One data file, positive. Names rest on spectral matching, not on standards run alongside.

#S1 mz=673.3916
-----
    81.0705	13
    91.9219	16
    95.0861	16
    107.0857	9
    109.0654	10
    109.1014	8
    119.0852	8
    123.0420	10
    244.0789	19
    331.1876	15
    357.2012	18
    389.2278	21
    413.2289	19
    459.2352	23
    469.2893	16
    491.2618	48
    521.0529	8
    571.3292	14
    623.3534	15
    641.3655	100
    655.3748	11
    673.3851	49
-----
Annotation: Peaks explained: 641.3655 C35H54NaO9+, 491.2618 C25H40NaO8+, 459.2352 C24H36NaO7+. C36H58NaO10+; most likely C36H58O10 as [M+Na]+. No structure assigned. Retention 15.0 min.

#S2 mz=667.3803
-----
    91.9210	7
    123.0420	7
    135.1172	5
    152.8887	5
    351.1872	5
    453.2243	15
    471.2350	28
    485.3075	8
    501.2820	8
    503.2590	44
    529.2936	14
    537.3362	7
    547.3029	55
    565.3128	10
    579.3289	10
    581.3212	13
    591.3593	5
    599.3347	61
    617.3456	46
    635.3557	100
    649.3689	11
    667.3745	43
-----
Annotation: Unassigned. Retention 15.0 min.

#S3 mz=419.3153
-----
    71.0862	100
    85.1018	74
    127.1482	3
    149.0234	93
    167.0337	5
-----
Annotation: No annotation. Retention 15.1 min.

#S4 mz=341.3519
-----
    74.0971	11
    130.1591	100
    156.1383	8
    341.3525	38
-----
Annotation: Fragments: 130.1591 C8H20N+, 74.0971 C4H12N+. C21H45N2O+; most likely C21H44N2O as [M+H]+. No structure assigned. Class: Organic carbonic acids and derivatives. Retention 15.1 min.
Ranked candidates for C21H44N2O [M+H]+: 1,1-dibutyl-3-dodecylurea, CCCCCCCCCCCCNC(=O)N(CCCC)CCCC (48%) | other (52%)

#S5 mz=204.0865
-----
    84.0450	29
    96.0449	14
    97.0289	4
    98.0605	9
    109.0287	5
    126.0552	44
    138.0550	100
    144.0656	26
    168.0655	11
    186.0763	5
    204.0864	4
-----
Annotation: Main product ions: 138.0550 C7H8NO2+, 126.0552 C6H8NO2+, 84.0450 C4H6NO+. Putatively N-acetylglucosamine (C8H15NO6, [M+H-H2O]+): N(C(C)=O)C1C(O)OC(CO)C(O)C1O The spectrum does not separate it from N-Acetyl-D-Mannosamine (CC(=O)NC(C=O)C(O)C(O)C(O)CO). Retention 15.1 min.

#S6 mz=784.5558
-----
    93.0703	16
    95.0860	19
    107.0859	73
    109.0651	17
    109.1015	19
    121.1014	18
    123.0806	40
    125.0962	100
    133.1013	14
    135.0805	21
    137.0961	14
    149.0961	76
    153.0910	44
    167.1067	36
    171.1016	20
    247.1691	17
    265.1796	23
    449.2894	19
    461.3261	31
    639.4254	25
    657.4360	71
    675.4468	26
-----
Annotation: Peaks explained: 153.0910 C9H13O2+, 149.0961 C10H13O+, 125.0962 C8H13O+, 107.0859 C8H11+. C43H78NO11+; most likely C43H74O11 as [M+NH4]+. No structure assigned. Retention 15.2 min.

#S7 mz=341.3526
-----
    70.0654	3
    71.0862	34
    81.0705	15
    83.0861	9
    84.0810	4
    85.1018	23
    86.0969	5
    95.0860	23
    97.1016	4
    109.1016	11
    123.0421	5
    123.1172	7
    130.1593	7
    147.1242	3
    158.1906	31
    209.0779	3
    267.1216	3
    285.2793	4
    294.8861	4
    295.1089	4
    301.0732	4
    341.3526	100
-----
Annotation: Assigned ions: 158.1906 C10H24N+, 85.1018 C6H13+, 71.0862 C5H11+. C21H45N2O+; most likely C21H44N2O as [M+H]+. No structure assigned. Retention 15.5 min.

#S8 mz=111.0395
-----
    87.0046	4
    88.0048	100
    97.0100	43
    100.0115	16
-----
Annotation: Unassigned. Retention 15.6 min.

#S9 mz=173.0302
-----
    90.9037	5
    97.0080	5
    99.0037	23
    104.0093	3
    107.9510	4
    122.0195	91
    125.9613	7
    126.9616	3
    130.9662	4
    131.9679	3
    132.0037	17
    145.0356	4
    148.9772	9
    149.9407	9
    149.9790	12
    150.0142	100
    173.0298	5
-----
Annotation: Unknown. Retention 15.7 min.

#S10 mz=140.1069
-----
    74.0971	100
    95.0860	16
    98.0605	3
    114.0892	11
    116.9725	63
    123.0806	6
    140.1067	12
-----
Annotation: Peaks explained: 123.0806 C8H11O+, 95.0860 C7H11+, 74.0971 C4H12N+. Composition C8H14NO+; not identified further. Retention 15.8 min.

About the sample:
Species: Streptomyces scabiei
Instrument: Q Exactive
Study design: Streptomyces scabiei 87.22 was grown on three media (modified MYM, YMS and OBA) and extracted with ethyl acetate. Medium-only controls were run alongside cultures to separate strain metabolites from medium background.
Sample: strain: 87.22; genotype: wild type; medium: modified YMS agar; extract: ethyl acetate
Study: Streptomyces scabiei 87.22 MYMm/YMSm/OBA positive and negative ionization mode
Tags: plant pathogen Streptomyces scabiei
Repository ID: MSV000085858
